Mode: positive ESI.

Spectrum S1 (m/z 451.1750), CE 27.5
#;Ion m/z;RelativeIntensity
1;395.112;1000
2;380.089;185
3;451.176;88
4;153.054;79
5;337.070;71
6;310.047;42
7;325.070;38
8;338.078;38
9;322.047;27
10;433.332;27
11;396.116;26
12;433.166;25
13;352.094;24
Composition C26H27O7+; not identified further.
Peaks:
  m/z 153.054 C8H9O3+
  m/z 337.070 C19H13O6+ (loss of C7H14O)
  m/z 380.089 C21H16O7+•
  m/z 395.112 C22H19O7+ (loss of C4H8)
  m/z 451.176 C26H27O7+ (precursor)

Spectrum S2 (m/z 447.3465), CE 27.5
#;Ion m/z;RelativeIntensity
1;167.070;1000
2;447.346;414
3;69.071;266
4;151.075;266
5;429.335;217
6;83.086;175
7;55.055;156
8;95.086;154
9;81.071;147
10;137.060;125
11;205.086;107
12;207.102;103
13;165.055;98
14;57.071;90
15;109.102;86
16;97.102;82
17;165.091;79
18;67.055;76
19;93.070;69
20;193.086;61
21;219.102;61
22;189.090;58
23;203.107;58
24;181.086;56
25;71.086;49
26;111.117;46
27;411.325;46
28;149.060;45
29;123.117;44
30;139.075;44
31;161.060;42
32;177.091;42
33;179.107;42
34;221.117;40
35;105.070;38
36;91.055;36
Composition C28H47O4+; not identified further.
Peaks:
  m/z 55.055 C4H7+
  m/z 57.071 C4H9+
  m/z 67.055 C5H7+
  m/z 69.071 C5H9+
  m/z 71.086 C5H11+
  m/z 81.071 C6H9+
  m/z 83.086 C6H11+
  m/z 93.070 C7H9+
  m/z 95.086 C7H11+
  m/z 97.102 C7H13+
  m/z 109.102 C8H13+
  m/z 111.117 C8H15+
  m/z 123.117 C9H15+
  m/z 137.060 C8H9O2+
  m/z 139.075 C8H11O2+
  m/z 149.060 C9H9O2+
  m/z 151.075 C9H11O2+
  m/z 161.060 C10H9O2+
  m/z 165.055 C9H9O3+
  m/z 165.091 C10H13O2+
  m/z 167.070 C9H11O3+
  m/z 177.091 C11H13O2+
  m/z 179.107 C11H15O2+
  m/z 181.086 C10H13O3+
  m/z 189.090 C12H13O2+
  m/z 193.086 C11H13O3+
  m/z 203.107 C13H15O2+
  m/z 205.086 C12H13O3+
  m/z 207.102 C12H15O3+
  m/z 219.102 C13H15O3+
  m/z 221.117 C13H17O3+
  m/z 411.325 C28H43O2+ (loss of 2 H2O)
  m/z 429.335 C28H45O3+ (loss of H2O)
  m/z 447.346 C28H47O4+ (precursor)

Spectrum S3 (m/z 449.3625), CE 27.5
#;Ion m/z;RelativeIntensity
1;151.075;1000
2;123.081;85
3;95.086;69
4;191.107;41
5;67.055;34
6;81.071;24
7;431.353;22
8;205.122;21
The ion is best explained as C28H49O4+.
Peaks:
  m/z 95.086 C7H11+
  m/z 123.081 C8H11O+
  m/z 151.075 C9H11O2+
  m/z 191.107 C12H15O2+

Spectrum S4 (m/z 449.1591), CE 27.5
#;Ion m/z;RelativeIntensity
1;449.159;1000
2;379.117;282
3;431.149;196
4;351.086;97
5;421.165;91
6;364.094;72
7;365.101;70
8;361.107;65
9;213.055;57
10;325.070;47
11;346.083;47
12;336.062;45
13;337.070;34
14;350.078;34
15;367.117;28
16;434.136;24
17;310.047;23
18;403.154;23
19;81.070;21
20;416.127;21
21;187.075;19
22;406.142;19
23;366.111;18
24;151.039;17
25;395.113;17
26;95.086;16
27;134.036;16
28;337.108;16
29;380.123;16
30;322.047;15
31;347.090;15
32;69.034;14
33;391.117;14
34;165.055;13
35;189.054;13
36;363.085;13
Composition C26H25O7+; not identified further.
Peaks:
  m/z 69.034 C4H5O+
  m/z 81.070 C6H9+
  m/z 95.086 C7H11+
  m/z 151.039 C8H7O3+
  m/z 165.055 C9H9O3+
  m/z 187.075 C12H11O2+
  m/z 189.054 C11H9O3+
  m/z 213.055 C13H9O3+
  m/z 325.070 C18H13O6+ (loss of C8H12O)
  m/z 336.062 C19H12O6+•
  m/z 337.070 C19H13O6+ (loss of C7H12O)
  m/z 337.108 C20H17O5+ (loss of C6H8O2)
  m/z 346.083 C21H14O5+•
  m/z 350.078 C20H14O6+•
  m/z 351.086 C20H15O6+ (loss of C6H10O)
  m/z 361.107 C22H17O5+ (loss of C4H8O2)
  m/z 364.094 C21H16O6+•
  m/z 365.101 C21H17O6+ (loss of C5H8O)
  m/z 367.117 C21H19O6+ (loss of C5H6O)
  m/z 379.117 C22H19O6+ (loss of C4H6O)
  m/z 391.117 C23H19O6+ (loss of C3H6O)
  m/z 395.113 C22H19O7+ (loss of C4H6)
  m/z 403.154 C25H23O5+ (loss of CH2O2)
  m/z 421.165 C25H25O6+ (loss of CO)
  m/z 431.149 C26H23O6+ (loss of H2O)
  m/z 449.159 C26H25O7+ (precursor)

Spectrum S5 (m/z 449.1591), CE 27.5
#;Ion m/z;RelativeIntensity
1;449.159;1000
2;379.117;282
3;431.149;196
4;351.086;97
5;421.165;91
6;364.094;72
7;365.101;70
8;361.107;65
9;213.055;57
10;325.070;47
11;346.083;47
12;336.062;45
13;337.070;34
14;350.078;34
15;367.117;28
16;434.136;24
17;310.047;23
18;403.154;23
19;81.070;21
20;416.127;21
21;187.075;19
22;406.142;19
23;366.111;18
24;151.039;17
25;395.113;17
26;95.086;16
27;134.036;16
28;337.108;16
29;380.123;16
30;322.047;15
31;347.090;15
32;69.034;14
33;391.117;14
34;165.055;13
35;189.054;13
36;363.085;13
Composition C26H25O7+; not identified further.
Peaks:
  m/z 69.034 C4H5O+
  m/z 81.070 C6H9+
  m/z 95.086 C7H11+
  m/z 151.039 C8H7O3+
  m/z 165.055 C9H9O3+
  m/z 187.075 C12H11O2+
  m/z 189.054 C11H9O3+
  m/z 213.055 C13H9O3+
  m/z 325.070 C18H13O6+ (loss of C8H12O)
  m/z 336.062 C19H12O6+•
  m/z 337.070 C19H13O6+ (loss of C7H12O)
  m/z 337.108 C20H17O5+ (loss of C6H8O2)
  m/z 346.083 C21H14O5+•
  m/z 350.078 C20H14O6+•
  m/z 351.086 C20H15O6+ (loss of C6H10O)
  m/z 361.107 C22H17O5+ (loss of C4H8O2)
  m/z 364.094 C21H16O6+•
  m/z 365.101 C21H17O6+ (loss of C5H8O)
  m/z 367.117 C21H19O6+ (loss of C5H6O)
  m/z 379.117 C22H19O6+ (loss of C4H6O)
  m/z 391.117 C23H19O6+ (loss of C3H6O)
  m/z 395.113 C22H19O7+ (loss of C4H6)
  m/z 403.154 C25H23O5+ (loss of CH2O2)
  m/z 421.165 C25H25O6+ (loss of CO)
  m/z 431.149 C26H23O6+ (loss of H2O)
  m/z 449.159 C26H25O7+ (precursor)

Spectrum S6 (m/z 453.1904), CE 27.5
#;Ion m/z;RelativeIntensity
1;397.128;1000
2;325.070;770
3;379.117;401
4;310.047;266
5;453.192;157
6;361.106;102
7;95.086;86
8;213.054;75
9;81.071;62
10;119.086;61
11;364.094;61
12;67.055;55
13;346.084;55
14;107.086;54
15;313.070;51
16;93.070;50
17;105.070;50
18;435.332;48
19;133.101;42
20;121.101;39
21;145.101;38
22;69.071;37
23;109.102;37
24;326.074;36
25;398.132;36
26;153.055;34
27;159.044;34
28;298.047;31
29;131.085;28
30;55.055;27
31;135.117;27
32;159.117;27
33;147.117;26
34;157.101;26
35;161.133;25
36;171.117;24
Composition C26H29O7+; not identified further. Class: Isoflavonoids.
Peaks:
  m/z 67.055 C5H7+
  m/z 81.071 C6H9+
  m/z 93.070 C7H9+
  m/z 95.086 C7H11+
  m/z 105.070 C8H9+
  m/z 107.086 C8H11+
  m/z 119.086 C9H11+
  m/z 133.101 C10H13+
  m/z 213.054 C13H9O3+
  m/z 310.047 C17H10O6+•
  m/z 313.070 C17H13O6+ (loss of C9H16O)
  m/z 325.070 C18H13O6+ (loss of C8H16O)
  m/z 379.117 C22H19O6+ (loss of C4H10O)
  m/z 397.128 C22H21O7+ (loss of C4H8)
  m/z 453.192 C26H29O7+ (precursor)

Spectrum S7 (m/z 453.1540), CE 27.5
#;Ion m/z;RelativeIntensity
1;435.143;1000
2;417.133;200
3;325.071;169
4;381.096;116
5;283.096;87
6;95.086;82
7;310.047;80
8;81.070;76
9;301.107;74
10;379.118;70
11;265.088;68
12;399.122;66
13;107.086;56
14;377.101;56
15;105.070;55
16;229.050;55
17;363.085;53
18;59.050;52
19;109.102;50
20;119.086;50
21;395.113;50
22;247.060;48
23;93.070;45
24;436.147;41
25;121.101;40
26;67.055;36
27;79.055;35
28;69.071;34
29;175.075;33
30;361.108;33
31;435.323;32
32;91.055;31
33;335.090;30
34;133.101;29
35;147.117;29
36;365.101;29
Composition C25H25O8+; not identified further.
Peaks:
  m/z 59.050 C3H7O+
  m/z 81.070 C6H9+
  m/z 93.070 C7H9+
  m/z 95.086 C7H11+
  m/z 105.070 C8H9+
  m/z 107.086 C8H11+
  m/z 109.102 C8H13+
  m/z 119.086 C9H11+
  m/z 121.101 C9H13+
  m/z 229.050 C13H9O4+
  m/z 247.060 C13H11O5+
  m/z 283.096 C17H15O4+ (loss of C8H10O4)
  m/z 301.107 C17H17O5+ (loss of C8H8O3)
  m/z 325.071 C18H13O6+ (loss of C7H12O2)
  m/z 379.118 C22H19O6+ (loss of C3H6O2)
  m/z 381.096 C21H17O7+ (loss of C4H8O)
  m/z 395.113 C22H19O7+ (loss of C3H6O)
  m/z 399.122 C25H19O5+ (loss of 3 H2O)
  m/z 417.133 C25H21O6+ (loss of 2 H2O)
  m/z 435.143 C25H23O7+ (loss of H2O)

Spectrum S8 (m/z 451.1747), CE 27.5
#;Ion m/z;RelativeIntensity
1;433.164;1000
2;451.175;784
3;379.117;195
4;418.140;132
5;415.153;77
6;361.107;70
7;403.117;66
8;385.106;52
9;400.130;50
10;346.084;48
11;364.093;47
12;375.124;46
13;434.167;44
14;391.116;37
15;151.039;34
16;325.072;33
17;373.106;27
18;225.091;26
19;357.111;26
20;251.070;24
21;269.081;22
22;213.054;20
Composition C26H27O7+; not identified further.
Peaks:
  m/z 361.107 C22H17O5+ (loss of C4H10O2)
  m/z 375.124 C23H19O5+ (loss of C3H8O2)
  m/z 379.117 C22H19O6+ (loss of C4H8O)
  m/z 385.106 C24H17O5+ (loss of C2H10O2)
  m/z 403.117 C24H19O6+ (loss of C2H8O)
  m/z 415.153 C26H23O5+ (loss of 2 H2O)
  m/z 418.140 C25H22O6+•
  m/z 433.164 C26H25O6+ (loss of H2O)
  m/z 451.175 C26H27O7+ (precursor)

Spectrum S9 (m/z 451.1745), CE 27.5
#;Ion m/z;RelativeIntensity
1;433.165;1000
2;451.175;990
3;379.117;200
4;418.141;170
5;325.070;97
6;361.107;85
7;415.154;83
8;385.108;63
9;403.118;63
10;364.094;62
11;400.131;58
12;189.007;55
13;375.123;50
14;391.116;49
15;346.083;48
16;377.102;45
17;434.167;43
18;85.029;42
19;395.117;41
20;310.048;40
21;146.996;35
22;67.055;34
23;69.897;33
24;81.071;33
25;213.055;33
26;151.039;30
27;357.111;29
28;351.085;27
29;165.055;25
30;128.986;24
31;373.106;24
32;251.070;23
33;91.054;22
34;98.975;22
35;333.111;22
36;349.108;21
Ion C26H27O7+, likely [M+H]+ of C26H26O7; structure open.
Peaks:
  m/z 85.029 C4H5O2+
  m/z 325.070 C18H13O6+ (loss of C8H14O)
  m/z 361.107 C22H17O5+ (loss of C4H10O2)
  m/z 375.123 C23H19O5+ (loss of C3H8O2)
  m/z 377.102 C22H17O6+ (loss of C4H10O)
  m/z 379.117 C22H19O6+ (loss of C4H8O)
  m/z 385.108 C24H17O5+ (loss of C2H10O2)
  m/z 403.118 C24H19O6+ (loss of C2H8O)
  m/z 415.154 C26H23O5+ (loss of 2 H2O)
  m/z 418.141 C25H22O6+•
  m/z 433.165 C26H25O6+ (loss of H2O)
  m/z 451.175 C26H27O7+ (precursor)

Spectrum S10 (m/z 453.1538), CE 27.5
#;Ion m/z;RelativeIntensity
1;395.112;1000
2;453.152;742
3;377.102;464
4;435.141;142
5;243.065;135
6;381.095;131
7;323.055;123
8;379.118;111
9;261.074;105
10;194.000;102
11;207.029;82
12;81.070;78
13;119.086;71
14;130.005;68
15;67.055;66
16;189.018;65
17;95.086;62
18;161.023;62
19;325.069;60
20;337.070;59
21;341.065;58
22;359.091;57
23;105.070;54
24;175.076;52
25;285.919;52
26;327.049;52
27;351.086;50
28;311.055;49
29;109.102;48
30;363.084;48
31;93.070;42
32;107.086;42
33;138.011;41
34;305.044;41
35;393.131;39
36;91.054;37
Composition C25H25O8+; not identified further.
Peaks:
  m/z 67.055 C5H7+
  m/z 81.070 C6H9+
  m/z 93.070 C7H9+
  m/z 95.086 C7H11+
  m/z 105.070 C8H9+
  m/z 107.086 C8H11+
  m/z 109.102 C8H13+
  m/z 119.086 C9H11+
  m/z 161.023 C9H5O3+
  m/z 175.076 C11H11O2+
  m/z 207.029 C10H7O5+
  m/z 243.065 C14H11O4+
  m/z 311.055 C17H11O6+ (loss of C8H14O2)
  m/z 323.055 C18H11O6+ (loss of C7H14O2)
  m/z 327.049 C17H11O7+ (loss of C8H14O)
  m/z 337.070 C19H13O6+ (loss of C6H12O2)
  m/z 341.065 C18H13O7+ (loss of C7H12O)
  m/z 351.086 C20H15O6+ (loss of C5H10O2)
  m/z 359.091 C22H15O5+ (loss of C3H10O3)
  m/z 377.102 C22H17O6+ (loss of C3H8O2)
  m/z 379.118 C22H19O6+ (loss of C3H6O2)
  m/z 395.112 C22H19O7+ (loss of C3H6O)
  m/z 453.152 C25H25O8+ (precursor)

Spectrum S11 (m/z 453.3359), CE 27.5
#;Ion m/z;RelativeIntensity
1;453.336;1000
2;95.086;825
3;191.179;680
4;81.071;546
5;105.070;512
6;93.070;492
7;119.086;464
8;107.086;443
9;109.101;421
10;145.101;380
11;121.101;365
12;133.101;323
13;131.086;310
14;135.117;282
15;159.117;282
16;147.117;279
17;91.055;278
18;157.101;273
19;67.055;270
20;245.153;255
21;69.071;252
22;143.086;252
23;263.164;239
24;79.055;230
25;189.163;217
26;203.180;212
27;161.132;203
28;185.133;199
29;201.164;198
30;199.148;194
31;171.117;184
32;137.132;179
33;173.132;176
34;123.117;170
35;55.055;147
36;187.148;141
Composition C30H45O3+; not identified further.
Peaks:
  m/z 55.055 C4H7+
  m/z 67.055 C5H7+
  m/z 69.071 C5H9+
  m/z 79.055 C6H7+
  m/z 81.071 C6H9+
  m/z 91.055 C7H7+
  m/z 93.070 C7H9+
  m/z 95.086 C7H11+
  m/z 105.070 C8H9+
  m/z 107.086 C8H11+
  m/z 109.101 C8H13+
  m/z 119.086 C9H11+
  m/z 121.101 C9H13+
  m/z 123.117 C9H15+
  m/z 131.086 C10H11+
  m/z 133.101 C10H13+
  m/z 135.117 C10H15+
  m/z 137.132 C10H17+
  m/z 143.086 C11H11+
  m/z 145.101 C11H13+
  m/z 147.117 C11H15+
  m/z 157.101 C12H13+
  m/z 159.117 C12H15+
  m/z 161.132 C12H17+
  m/z 171.117 C13H15+
  m/z 173.132 C13H17+
  m/z 185.133 C14H17+
  m/z 187.148 C14H19+
  m/z 189.163 C14H21+
  m/z 191.179 C14H23+
  m/z 199.148 C15H19+
  m/z 201.164 C15H21+
  m/z 203.180 C15H23+
  m/z 245.153 C16H21O2+
  m/z 263.164 C16H23O3+ (loss of C14H22)
  m/z 453.336 C30H45O3+ (precursor)

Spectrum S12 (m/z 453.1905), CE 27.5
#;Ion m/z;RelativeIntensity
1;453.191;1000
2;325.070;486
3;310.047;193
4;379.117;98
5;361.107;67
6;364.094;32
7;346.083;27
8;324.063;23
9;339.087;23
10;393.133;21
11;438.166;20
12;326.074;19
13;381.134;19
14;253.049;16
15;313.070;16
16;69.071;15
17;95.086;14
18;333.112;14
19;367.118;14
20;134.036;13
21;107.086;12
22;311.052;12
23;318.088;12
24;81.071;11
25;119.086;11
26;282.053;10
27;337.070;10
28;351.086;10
Composition C26H29O7+; not identified further.
Peaks:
  m/z 310.047 C17H10O6+•
  m/z 325.070 C18H13O6+ (loss of C8H16O)
  m/z 339.087 C19H15O6+ (loss of C7H14O)
  m/z 379.117 C22H19O6+ (loss of C4H10O)
  m/z 393.133 C23H21O6+ (loss of C3H8O)
  m/z 453.191 C26H29O7+ (precursor)

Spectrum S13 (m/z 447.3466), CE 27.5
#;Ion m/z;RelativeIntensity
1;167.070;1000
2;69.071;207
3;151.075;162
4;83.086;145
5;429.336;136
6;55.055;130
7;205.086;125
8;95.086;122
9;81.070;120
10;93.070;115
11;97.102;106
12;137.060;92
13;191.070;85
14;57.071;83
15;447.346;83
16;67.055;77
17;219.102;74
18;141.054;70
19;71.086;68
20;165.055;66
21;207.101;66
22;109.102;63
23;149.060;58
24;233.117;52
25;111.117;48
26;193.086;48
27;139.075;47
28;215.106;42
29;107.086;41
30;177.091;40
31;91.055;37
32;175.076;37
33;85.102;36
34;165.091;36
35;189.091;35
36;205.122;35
Composition C28H47O4+; not identified further.
Peaks:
  m/z 55.055 C4H7+
  m/z 57.071 C4H9+
  m/z 67.055 C5H7+
  m/z 69.071 C5H9+
  m/z 71.086 C5H11+
  m/z 81.070 C6H9+
  m/z 83.086 C6H11+
  m/z 93.070 C7H9+
  m/z 95.086 C7H11+
  m/z 97.102 C7H13+
  m/z 107.086 C8H11+
  m/z 109.102 C8H13+
  m/z 111.117 C8H15+
  m/z 137.060 C8H9O2+
  m/z 139.075 C8H11O2+
  m/z 141.054 C7H9O3+
  m/z 149.060 C9H9O2+
  m/z 151.075 C9H11O2+
  m/z 165.055 C9H9O3+
  m/z 167.070 C9H11O3+
  m/z 177.091 C11H13O2+
  m/z 191.070 C11H11O3+
  m/z 193.086 C11H13O3+
  m/z 205.086 C12H13O3+
  m/z 207.101 C12H15O3+
  m/z 215.106 C14H15O2+
  m/z 219.102 C13H15O3+
  m/z 233.117 C14H17O3+
  m/z 429.336 C28H45O3+ (loss of H2O)
  m/z 447.346 C28H47O4+ (precursor)

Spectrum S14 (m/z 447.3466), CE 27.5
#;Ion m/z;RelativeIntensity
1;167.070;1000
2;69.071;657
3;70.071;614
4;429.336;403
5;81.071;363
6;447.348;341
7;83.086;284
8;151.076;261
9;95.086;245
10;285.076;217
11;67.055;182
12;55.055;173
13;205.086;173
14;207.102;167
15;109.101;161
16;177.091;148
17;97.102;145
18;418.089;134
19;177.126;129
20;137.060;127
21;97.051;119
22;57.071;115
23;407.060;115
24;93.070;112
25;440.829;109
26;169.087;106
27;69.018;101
Composition C28H47O4+; not identified further.
Peaks:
  m/z 55.055 C4H7+
  m/z 57.071 C4H9+
  m/z 67.055 C5H7+
  m/z 69.071 C5H9+
  m/z 81.071 C6H9+
  m/z 83.086 C6H11+
  m/z 93.070 C7H9+
  m/z 95.086 C7H11+
  m/z 97.102 C7H13+
  m/z 109.101 C8H13+
  m/z 137.060 C8H9O2+
  m/z 151.076 C9H11O2+
  m/z 167.070 C9H11O3+
  m/z 177.091 C11H13O2+
  m/z 205.086 C12H13O3+
  m/z 207.102 C12H15O3+
  m/z 429.336 C28H45O3+ (loss of H2O)
  m/z 447.348 C28H47O4+ (precursor)

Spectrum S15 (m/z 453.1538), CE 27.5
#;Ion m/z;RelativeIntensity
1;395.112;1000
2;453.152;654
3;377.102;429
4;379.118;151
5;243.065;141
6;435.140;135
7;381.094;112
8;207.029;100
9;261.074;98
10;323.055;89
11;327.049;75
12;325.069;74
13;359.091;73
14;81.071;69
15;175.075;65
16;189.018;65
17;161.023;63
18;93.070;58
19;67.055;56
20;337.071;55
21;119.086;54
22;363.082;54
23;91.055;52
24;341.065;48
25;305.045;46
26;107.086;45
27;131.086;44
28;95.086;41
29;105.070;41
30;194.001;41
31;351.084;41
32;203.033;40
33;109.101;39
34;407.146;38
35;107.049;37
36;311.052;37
No annotation.

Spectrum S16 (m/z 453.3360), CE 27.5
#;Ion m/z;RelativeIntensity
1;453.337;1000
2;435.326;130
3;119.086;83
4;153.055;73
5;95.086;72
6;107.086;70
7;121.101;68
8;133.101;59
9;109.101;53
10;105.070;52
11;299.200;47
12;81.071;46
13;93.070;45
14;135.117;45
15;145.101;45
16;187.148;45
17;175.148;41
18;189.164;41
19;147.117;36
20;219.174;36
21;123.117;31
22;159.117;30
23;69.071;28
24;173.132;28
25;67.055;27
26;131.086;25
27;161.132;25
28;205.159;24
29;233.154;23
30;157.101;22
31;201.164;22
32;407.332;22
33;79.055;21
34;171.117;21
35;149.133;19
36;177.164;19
Composition C30H45O3+; not identified further. Class: Prenol lipids.
Peaks:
  m/z 67.055 C5H7+
  m/z 69.071 C5H9+
  m/z 79.055 C6H7+
  m/z 81.071 C6H9+
  m/z 93.070 C7H9+
  m/z 95.086 C7H11+
  m/z 105.070 C8H9+
  m/z 107.086 C8H11+
  m/z 109.101 C8H13+
  m/z 119.086 C9H11+
  m/z 121.101 C9H13+
  m/z 123.117 C9H15+
  m/z 131.086 C10H11+
  m/z 133.101 C10H13+
  m/z 135.117 C10H15+
  m/z 145.101 C11H13+
  m/z 147.117 C11H15+
  m/z 149.133 C11H17+
  m/z 153.055 C8H9O3+
  m/z 157.101 C12H13+
  m/z 159.117 C12H15+
  m/z 161.132 C12H17+
  m/z 171.117 C13H15+
  m/z 173.132 C13H17+
  m/z 175.148 C13H19+
  m/z 177.164 C13H21+
  m/z 187.148 C14H19+
  m/z 189.164 C14H21+
  m/z 201.164 C15H21+
  m/z 205.159 C14H21O+
  m/z 219.174 C15H23O+
  m/z 233.154 C15H21O2+
  m/z 299.200 C20H27O2+ (loss of C10H18O)
  m/z 407.332 C29H43O+ (loss of CH2O2)
  m/z 435.326 C30H43O2+ (loss of H2O)
  m/z 453.337 C30H45O3+ (precursor)

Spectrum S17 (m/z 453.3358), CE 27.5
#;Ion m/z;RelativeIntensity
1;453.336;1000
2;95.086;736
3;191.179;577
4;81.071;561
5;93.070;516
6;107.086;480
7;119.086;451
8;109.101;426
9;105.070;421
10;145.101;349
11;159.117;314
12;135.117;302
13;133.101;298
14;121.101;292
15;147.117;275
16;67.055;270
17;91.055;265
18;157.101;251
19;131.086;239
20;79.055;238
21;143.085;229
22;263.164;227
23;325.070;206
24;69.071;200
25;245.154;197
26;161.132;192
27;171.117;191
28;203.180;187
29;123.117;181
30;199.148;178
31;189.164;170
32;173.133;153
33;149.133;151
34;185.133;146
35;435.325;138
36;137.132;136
Composition C30H45O3+; not identified further.
Peaks:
  m/z 67.055 C5H7+
  m/z 69.071 C5H9+
  m/z 79.055 C6H7+
  m/z 81.071 C6H9+
  m/z 91.055 C7H7+
  m/z 93.070 C7H9+
  m/z 95.086 C7H11+
  m/z 105.070 C8H9+
  m/z 107.086 C8H11+
  m/z 109.101 C8H13+
  m/z 119.086 C9H11+
  m/z 121.101 C9H13+
  m/z 123.117 C9H15+
  m/z 131.086 C10H11+
  m/z 133.101 C10H13+
  m/z 135.117 C10H15+
  m/z 137.132 C10H17+
  m/z 143.085 C11H11+
  m/z 145.101 C11H13+
  m/z 147.117 C11H15+
  m/z 149.133 C11H17+
  m/z 157.101 C12H13+
  m/z 159.117 C12H15+
  m/z 161.132 C12H17+
  m/z 171.117 C13H15+
  m/z 173.133 C13H17+
  m/z 185.133 C14H17+
  m/z 189.164 C14H21+
  m/z 191.179 C14H23+
  m/z 199.148 C15H19+
  m/z 203.180 C15H23+
  m/z 245.154 C16H21O2+
  m/z 263.164 C16H23O3+ (loss of C14H22)
  m/z 435.325 C30H43O2+ (loss of H2O)
  m/z 453.336 C30H45O3+ (precursor)

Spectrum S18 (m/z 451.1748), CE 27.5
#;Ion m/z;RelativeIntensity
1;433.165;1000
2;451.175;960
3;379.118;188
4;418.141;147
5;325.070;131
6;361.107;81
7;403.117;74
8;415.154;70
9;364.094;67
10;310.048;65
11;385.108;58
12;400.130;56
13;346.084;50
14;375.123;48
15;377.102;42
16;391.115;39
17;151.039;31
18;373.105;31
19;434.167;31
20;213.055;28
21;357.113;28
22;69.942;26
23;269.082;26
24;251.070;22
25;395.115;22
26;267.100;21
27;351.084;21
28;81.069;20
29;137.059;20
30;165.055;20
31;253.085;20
Composition C26H27O7+; not identified further. Class: Isoflavonoids.
Peaks:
  m/z 325.070 C18H13O6+ (loss of C8H14O)
  m/z 361.107 C22H17O5+ (loss of C4H10O2)
  m/z 375.123 C23H19O5+ (loss of C3H8O2)
  m/z 377.102 C22H17O6+ (loss of C4H10O)
  m/z 379.118 C22H19O6+ (loss of C4H8O)
  m/z 385.108 C24H17O5+ (loss of C2H10O2)
  m/z 403.117 C24H19O6+ (loss of C2H8O)
  m/z 415.154 C26H23O5+ (loss of 2 H2O)
  m/z 418.141 C25H22O6+•
  m/z 433.165 C26H25O6+ (loss of H2O)
  m/z 451.175 C26H27O7+ (precursor)

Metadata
Organism listed for the study: Ormosia hosiei
Mass spectrometer: Q Exactive
Dataset: Reference metabolome of Ormosia hosiei, several tissues, redundant spectra removed
